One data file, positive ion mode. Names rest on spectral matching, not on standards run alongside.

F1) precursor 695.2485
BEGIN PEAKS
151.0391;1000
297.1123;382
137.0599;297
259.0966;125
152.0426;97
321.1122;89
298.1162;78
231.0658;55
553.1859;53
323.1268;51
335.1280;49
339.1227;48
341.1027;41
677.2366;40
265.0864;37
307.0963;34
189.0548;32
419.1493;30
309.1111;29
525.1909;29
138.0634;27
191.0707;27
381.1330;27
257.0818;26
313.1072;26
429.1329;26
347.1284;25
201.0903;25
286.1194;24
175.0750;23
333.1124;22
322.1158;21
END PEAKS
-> Ion formula C40H39O11+; adduct and structure open. (p = 0.95). Elutes at 3.5 min.
Peaks:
  137.0599 C8H9O2+
  151.0391 C8H7O3+
  231.0658 C13H11O4+
  259.0966 C15H15O4+
  297.1123 C18H17O4+
  321.1122 C20H17O4+
  323.1268 C20H19O4+
  335.1280 C21H19O4+
  339.1227 C20H19O5+
  341.1027 C19H17O6+
  553.1859 C33H29O8+ (C7H10O3 lost)

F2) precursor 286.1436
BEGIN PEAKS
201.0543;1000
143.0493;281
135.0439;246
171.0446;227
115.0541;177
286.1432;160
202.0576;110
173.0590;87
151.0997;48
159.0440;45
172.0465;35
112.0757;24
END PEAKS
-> Level 2: Piperine | C17H19NO3 | [M+H]+ | O=C(C=CC=Cc1ccc2c(c1)OCO2)N1CCCCC1. Class: Alkaloids and derivatives. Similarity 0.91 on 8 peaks. Elutes at 3.9 min.
Peaks:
  115.0541 C9H7+ (C8H13NO3 lost)
  135.0439 C8H7O2+ (C9H13NO lost)
  143.0493 C10H7O+ (C7H13NO2 lost)
  159.0440 C10H7O2+ (C7H13NO lost)
  171.0446 C11H7O2+ (C6H13NO lost)
  173.0590 C11H9O2+ (piece *C=CC=Cc1ccc2c(c1)OCO2)
  201.0543 C12H9O3+ (piece *C(=O)C=CC=Cc1ccc2c(c1)OCO2)
  286.1432 C17H20NO3+ (precursor)

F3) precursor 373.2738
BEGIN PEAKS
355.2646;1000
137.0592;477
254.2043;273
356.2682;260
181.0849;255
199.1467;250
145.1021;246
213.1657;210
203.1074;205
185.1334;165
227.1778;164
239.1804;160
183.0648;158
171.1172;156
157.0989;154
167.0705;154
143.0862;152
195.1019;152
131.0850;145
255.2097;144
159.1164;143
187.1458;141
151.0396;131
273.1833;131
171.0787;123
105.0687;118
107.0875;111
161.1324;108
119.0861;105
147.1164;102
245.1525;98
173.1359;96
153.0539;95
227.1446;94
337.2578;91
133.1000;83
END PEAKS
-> Ion formula C24H37O3+; adduct and structure open. (p = 0.99). Elutes at 3.6 min.
Peaks:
  119.0861 C9H11+
  131.0850 C10H11+
  137.0592 C8H9O2+
  143.0862 C11H11+
  145.1021 C11H13+
  147.1164 C11H15+
  151.0396 C8H7O3+
  153.0539 C8H9O3+
  159.1164 C12H15+
  161.1324 C12H17+
  167.0705 C9H11O3+
  171.1172 C13H15+
  185.1334 C14H17+ (C10H20O3 lost)
  195.1019 C11H15O3+ (C13H22 lost)
  203.1074 C13H15O2+ (C11H22O lost)
  239.1804 C18H23+ (C6H14O3 lost)
  255.2097 C19H27+ (C5H10O3 lost)
  355.2646 C24H35O2+ (H2O lost)

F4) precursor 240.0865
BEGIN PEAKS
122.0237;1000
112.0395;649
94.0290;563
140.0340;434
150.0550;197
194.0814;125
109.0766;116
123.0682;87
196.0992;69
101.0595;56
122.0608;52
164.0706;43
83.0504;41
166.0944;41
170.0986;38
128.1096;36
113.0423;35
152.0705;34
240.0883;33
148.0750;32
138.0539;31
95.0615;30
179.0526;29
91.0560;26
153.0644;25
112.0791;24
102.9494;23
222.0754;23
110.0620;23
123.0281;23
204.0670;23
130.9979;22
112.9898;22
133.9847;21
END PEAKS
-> Likely formula C11H13NO5 ([M+H]+, ion C11H14NO5+). Likely class: Pyridines and derivatives. (p = 0.95). Elutes at 0.4 min.
Peaks:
  94.0290 C5H4NO+ (C6H10O4 lost)
  101.0595 C5H9O2+ (C6H5NO3 lost)
  112.0395 C5H6NO2+ (C6H8O3 lost)
  122.0237 C6H4NO2+ (C5H10O3 lost)
  122.0608 C7H8NO+ (C4H6O4 lost)
  140.0340 C6H6NO3+ (C5H8O2 lost)
  150.0550 C8H8NO2+ (C3H6O3 lost)
  164.0706 C9H10NO2+ (C2H4O3 lost)
  194.0814 C10H12NO3+ (CH2O2 lost)
  240.0883 C11H14NO5+ (precursor)

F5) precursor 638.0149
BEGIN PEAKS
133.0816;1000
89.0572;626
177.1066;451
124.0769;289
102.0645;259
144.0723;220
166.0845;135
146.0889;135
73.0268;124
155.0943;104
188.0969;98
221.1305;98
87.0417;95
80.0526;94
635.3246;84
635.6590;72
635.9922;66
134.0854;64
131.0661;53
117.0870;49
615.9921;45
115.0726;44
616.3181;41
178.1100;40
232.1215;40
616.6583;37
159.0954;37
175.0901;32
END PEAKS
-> Not annotated. Elutes at 3.0 min.

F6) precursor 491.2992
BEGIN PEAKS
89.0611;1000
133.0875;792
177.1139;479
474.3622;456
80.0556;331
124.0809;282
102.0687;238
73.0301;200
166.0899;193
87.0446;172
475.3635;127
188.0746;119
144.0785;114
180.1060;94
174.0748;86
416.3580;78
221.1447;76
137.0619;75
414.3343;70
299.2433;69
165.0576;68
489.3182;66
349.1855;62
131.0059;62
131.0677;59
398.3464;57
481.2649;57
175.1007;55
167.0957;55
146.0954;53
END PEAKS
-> No annotation. Elutes at 2.9 min.

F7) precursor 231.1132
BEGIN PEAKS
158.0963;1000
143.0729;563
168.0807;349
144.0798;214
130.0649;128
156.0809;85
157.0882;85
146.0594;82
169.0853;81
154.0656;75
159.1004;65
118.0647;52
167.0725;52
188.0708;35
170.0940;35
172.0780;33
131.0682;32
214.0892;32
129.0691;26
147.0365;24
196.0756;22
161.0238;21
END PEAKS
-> Level 2: Tetrahydroharman-3-carboxylic acid | C13H14N2O2 | [M+H]+ | CC1NC(C(=O)O)Cc2c1[nH]c1ccccc21. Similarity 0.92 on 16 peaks. Elutes at 2.1 min.
Peaks:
  118.0647 C8H8N+ (C5H7NO2 lost)
  130.0649 C9H8N+ indolylmethyl (quinolinium)
  143.0729 C10H9N+•
  146.0594 C9H8NO+ (C4H7NO lost)
  154.0656 C11H8N+ (C2H7NO2 lost)
  156.0809 C11H10N+ (C2H5NO2 lost)
  158.0963 C11H12N+ (C2H3NO2 lost)
  168.0807 C12H10N+ (CH5NO2 lost)
  188.0708 C11H10NO2+ (C2H5N lost)
  196.0756 C13H10NO+ (H2O + NH3 lost)

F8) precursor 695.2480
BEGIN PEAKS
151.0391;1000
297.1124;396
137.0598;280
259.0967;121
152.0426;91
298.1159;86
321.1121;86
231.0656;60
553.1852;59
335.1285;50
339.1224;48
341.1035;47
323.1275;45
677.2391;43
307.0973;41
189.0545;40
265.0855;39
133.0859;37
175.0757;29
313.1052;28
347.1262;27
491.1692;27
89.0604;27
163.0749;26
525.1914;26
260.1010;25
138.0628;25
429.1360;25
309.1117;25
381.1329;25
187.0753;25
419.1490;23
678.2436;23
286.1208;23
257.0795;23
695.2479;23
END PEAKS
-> Ion formula C40H39O11+; adduct and structure open. (p = 0.95). Elutes at 3.5 min.
Peaks:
  137.0598 C8H9O2+
  151.0391 C8H7O3+
  189.0545 C11H9O3+
  231.0656 C13H11O4+
  259.0967 C15H15O4+
  297.1124 C18H17O4+
  307.0973 C19H15O4+
  321.1121 C20H17O4+
  323.1275 C20H19O4+
  335.1285 C21H19O4+
  339.1224 C20H19O5+
  341.1035 C19H17O6+
  553.1852 C33H29O8+ (C7H10O3 lost)
  677.2391 C40H37O10+ (H2O lost)
  695.2479 C40H39O11+ (precursor)

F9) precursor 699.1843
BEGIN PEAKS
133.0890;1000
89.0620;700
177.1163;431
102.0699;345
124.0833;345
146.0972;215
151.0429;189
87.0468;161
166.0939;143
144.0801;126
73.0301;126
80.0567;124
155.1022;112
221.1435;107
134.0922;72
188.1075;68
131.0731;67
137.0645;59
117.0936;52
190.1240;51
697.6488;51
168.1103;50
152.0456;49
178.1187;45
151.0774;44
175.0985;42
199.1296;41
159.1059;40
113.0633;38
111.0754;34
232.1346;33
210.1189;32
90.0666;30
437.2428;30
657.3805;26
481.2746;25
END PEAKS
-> Unassigned. Elutes at 3.2 min.

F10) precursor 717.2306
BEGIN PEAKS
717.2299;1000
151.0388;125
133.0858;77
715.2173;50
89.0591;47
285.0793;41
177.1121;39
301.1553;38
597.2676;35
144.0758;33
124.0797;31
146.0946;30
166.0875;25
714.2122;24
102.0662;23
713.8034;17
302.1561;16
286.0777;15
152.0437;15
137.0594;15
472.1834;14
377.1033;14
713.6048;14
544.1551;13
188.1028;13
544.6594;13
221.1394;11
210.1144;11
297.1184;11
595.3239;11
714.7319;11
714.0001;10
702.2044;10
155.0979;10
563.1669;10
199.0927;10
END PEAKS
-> Ion formula C40H38NaO11+; adduct and structure open. This ion alone may not settle the call. (p = 0.92). Elutes at 3.5 min.
Peaks:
  137.0594 C8H9O2+
  151.0388 C8H7O3+
  297.1184 C11H21O9+
  301.1553 C20H22NaO+
  377.1033 C22H17O6+
  563.1669 C32H28NaO8+ (C8H10O3 lost)
  717.2299 C40H38NaO11+ (precursor)

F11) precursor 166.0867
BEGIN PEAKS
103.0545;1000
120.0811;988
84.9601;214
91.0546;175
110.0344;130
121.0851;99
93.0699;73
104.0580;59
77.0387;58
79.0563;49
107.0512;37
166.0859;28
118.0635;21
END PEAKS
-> [M+H]+ of Phenylalanine (C9H11NO2); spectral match. NC(Cc1ccccc1)C(=O)O Regioisomers cannot be ruled out by MS2. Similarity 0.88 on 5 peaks. Elutes at 0.5 min.
Peaks:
  91.0546 C7H7+ benzyl/tropylium
  93.0699 C7H9+ (piece *Cc1ccccc1)
  103.0545 C8H7+ (CH5NO2 lost)
  120.0811 C8H10N+ phenylalanine immonium
  166.0859 C9H12NO2+ (precursor)

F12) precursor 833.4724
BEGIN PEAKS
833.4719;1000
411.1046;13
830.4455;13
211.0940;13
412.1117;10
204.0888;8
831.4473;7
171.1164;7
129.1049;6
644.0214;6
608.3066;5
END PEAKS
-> No annotation. Elutes at 2.7 min.

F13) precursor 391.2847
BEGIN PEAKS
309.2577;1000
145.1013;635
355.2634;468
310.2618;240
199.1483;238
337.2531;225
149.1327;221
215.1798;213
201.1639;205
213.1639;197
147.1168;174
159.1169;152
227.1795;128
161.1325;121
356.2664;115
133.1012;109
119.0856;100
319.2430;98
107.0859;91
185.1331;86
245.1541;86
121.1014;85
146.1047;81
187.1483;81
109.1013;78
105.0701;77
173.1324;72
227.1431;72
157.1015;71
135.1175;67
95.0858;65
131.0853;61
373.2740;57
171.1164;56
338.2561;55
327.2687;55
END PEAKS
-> C24H38O4, seen as [M+H]+. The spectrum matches 12-Ketolithocholic acid, CC12CCC(O)CC1CCC1C2CC(=O)C2(C)C(C(C)CCC(=O)O)CCC12 (MSI level 2). Elutes at 4.0 min.
Peaks:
  95.0858 C7H11+
  105.0701 C8H9+
  107.0859 C8H11+
  109.1013 C8H13+
  119.0856 C9H11+
  121.1014 C9H13+
  131.0853 C10H11+
  133.1012 C10H13+
  135.1175 C10H15+
  145.1013 C11H13+
  147.1168 C11H15+
  149.1327 C11H17+
  157.1015 C12H13+
  159.1169 C12H15+
  161.1325 C12H17+
  171.1164 C13H15+
  173.1324 C13H17+
  185.1331 C14H17+
  187.1483 C14H19+
  199.1483 C15H19+ (C9H20O4 lost)
  201.1639 C15H21+ (C9H18O4 lost)
  213.1639 C16H21+ (C8H18O4 lost)
  215.1798 C16H23+ (C8H16O4 lost)
  227.1795 C17H23+ (C7H16O4 lost)
  245.1541 C16H21O2+ (C8H18O2 lost)
  309.2577 C23H33+ (CH6O4 lost)
  319.2430 C24H31+ (H8O4 lost)
  327.2687 C23H35O+ (CH2O2 + H2O lost)
  337.2531 C24H33O+ (3 H2O lost)
  355.2634 C24H35O2+ (2 H2O lost)
  373.2740 C24H37O3+ (H2O lost)

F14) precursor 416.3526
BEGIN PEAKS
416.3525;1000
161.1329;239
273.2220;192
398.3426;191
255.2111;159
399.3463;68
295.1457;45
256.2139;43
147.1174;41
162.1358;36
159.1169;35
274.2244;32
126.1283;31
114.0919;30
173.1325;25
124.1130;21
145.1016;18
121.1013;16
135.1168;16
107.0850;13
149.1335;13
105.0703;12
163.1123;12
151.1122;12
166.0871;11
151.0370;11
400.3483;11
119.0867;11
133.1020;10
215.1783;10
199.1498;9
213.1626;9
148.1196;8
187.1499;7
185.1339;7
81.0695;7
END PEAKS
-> Tentative: Tomatidine (C27H45NO2, [M+H]+), CC1CCC2(NC1)OC1CC3C4CCC5CC(O)CCC5(C)C4CCC3(C)C1C2C, or a close isomer. Class: Lipids and lipid-like molecules / Steroids and steroid derivatives. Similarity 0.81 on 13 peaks. Elutes at 3.4 min.
Peaks:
  107.0850 C8H11+
  114.0919 C6H12NO+
  124.1130 C8H14N+
  126.1283 C8H16N+
  135.1168 C10H15+
  145.1016 C11H13+
  147.1174 C11H15+
  159.1169 C12H15+
  161.1329 C12H17+
  255.2111 C19H27+ (C8H19NO2 lost)
  273.2220 C19H29O+ (C8H17NO lost)
  398.3426 C27H44NO+ (H2O lost)
  416.3525 C27H46NO2+ (precursor)

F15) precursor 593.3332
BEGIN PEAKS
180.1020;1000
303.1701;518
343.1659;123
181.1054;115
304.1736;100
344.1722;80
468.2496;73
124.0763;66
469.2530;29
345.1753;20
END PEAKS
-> Likely formula C33H44N4O6 ([M+H]+, ion C33H45N4O6+). Likely class: Tetrapyrroles and derivatives. (p = 0.98). Elutes at 3.7 min.
Peaks:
  124.0763 C7H10NO+
  180.1020 C10H14NO2+
  303.1701 C17H23N2O3+
  343.1659 C19H23N2O4+
  468.2496 C26H34N3O5+ (C7H11NO lost)
Structure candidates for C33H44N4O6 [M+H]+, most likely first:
  Urobilinogen, CCC1=C(C)C(Cc2[nH]c(Cc3[nH]c(CC4NC(=O)C(C)=C4CC)c(C)c3CCC(=O)O)c(CCC(=O)O)c2C)NC1=O, p=0.47
  CCC1=C(C)C(Cc2[nH]c(Cc3[nH]c(CC4NC(=O)C(CC)=C4C)c(C)c3CCC(=O)O)c(CCC(=O)O)c2C)NC1=O, p=0.14
  none of these, p=0.39

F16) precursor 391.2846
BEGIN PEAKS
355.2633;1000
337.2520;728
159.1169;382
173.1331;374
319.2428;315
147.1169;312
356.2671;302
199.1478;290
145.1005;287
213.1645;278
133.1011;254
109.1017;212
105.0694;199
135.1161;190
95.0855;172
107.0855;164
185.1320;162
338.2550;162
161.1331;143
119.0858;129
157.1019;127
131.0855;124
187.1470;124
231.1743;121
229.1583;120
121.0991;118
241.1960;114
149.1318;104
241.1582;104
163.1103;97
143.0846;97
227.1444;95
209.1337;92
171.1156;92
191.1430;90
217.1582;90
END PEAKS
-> Ion formula C24H39O4+; adduct and structure open. Likely class: Steroids and steroid derivatives. (p = 1.00). Elutes at 3.9 min.
Peaks:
  95.0855 C7H11+
  105.0694 C8H9+
  107.0855 C8H11+
  109.1017 C8H13+
  119.0858 C9H11+
  131.0855 C10H11+
  133.1011 C10H13+
  135.1161 C10H15+
  145.1005 C11H13+
  147.1169 C11H15+
  149.1318 C11H17+
  157.1019 C12H13+
  159.1169 C12H15+
  161.1331 C12H17+
  173.1331 C13H17+
  185.1320 C14H17+
  191.1430 C13H19O+
  199.1478 C15H19+ (C9H20O4 lost)
  213.1645 C16H21+ (C8H18O4 lost)
  217.1582 C15H21O+ (C9H18O3 lost)
  229.1583 C16H21O+ (C8H18O3 lost)
  231.1743 C16H23O+ (C8H16O3 lost)
  241.1960 C18H25+ (C6H14O4 lost)
  319.2428 C24H31+ (H8O4 lost)
  337.2520 C24H33O+ (3 H2O lost)
  355.2633 C24H35O2+ (2 H2O lost)

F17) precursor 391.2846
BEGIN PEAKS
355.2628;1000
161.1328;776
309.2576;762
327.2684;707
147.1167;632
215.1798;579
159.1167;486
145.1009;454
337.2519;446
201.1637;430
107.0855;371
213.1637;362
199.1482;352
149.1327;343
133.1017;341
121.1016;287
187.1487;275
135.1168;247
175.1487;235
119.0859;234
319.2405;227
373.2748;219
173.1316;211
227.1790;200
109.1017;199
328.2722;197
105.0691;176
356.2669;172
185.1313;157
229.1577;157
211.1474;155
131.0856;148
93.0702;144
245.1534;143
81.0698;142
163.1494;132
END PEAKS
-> [M+H]+, C24H38O4, CC(CCC(=O)O)C1CCC2C3CCC4CC(O)CCC4(C)C3CC(=O)C12C, 12-Ketolithocholic acid [level 2] Regioisomers cannot be ruled out by MS2. Class: Lipids and lipid-like molecules > Steroids and steroid derivatives. Elutes at 3.8 min.
Peaks:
  105.0691 C8H9+
  107.0855 C8H11+
  109.1017 C8H13+
  119.0859 C9H11+
  121.1016 C9H13+
  131.0856 C10H11+
  133.1017 C10H13+
  135.1168 C10H15+
  145.1009 C11H13+
  147.1167 C11H15+
  149.1327 C11H17+
  159.1167 C12H15+
  161.1328 C12H17+
  173.1316 C13H17+
  175.1487 C13H19+
  187.1487 C14H19+
  199.1482 C15H19+ (C9H20O4 lost)
  201.1637 C15H21+ (C9H18O4 lost)
  211.1474 C16H19+ (C8H20O4 lost)
  213.1637 C16H21+ (C8H18O4 lost)
  215.1798 C16H23+ (C8H16O4 lost)
  227.1790 C17H23+ (C7H16O4 lost)
  245.1534 C16H21O2+ (C8H18O2 lost)
  309.2576 C23H33+ (CH6O4 lost)
  327.2684 C23H35O+ (CH2O2 + H2O lost)
  337.2519 C24H33O+ (3 H2O lost)
  355.2628 C24H35O2+ (2 H2O lost)
  373.2748 C24H37O3+ (H2O lost)

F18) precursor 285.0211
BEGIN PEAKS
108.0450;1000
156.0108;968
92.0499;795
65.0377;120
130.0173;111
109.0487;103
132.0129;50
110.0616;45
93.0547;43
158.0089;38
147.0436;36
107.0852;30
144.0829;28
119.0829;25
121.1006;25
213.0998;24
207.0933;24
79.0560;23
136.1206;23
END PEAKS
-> [M+H]+, C10H9ClN4O2S, Nc1ccc(S(=O)(=O)Nc2ccc(Cl)nn2)cc1, Sulfachloropyridazine [level 2]. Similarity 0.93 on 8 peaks. Elutes at 2.6 min.
Peaks:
  65.0377 C5H5+
  92.0499 C6H6N+ (piece *c1ccc(N)cc1)
  108.0450 C6H6NO+ (C4H4ClN3OS lost)
  130.0173 C4H5ClN3+ (piece *Nc1ccc(Cl)nn1)
  156.0108 C6H6NO2S+ (piece *S(=O)(=O)c1ccc(N)cc1)
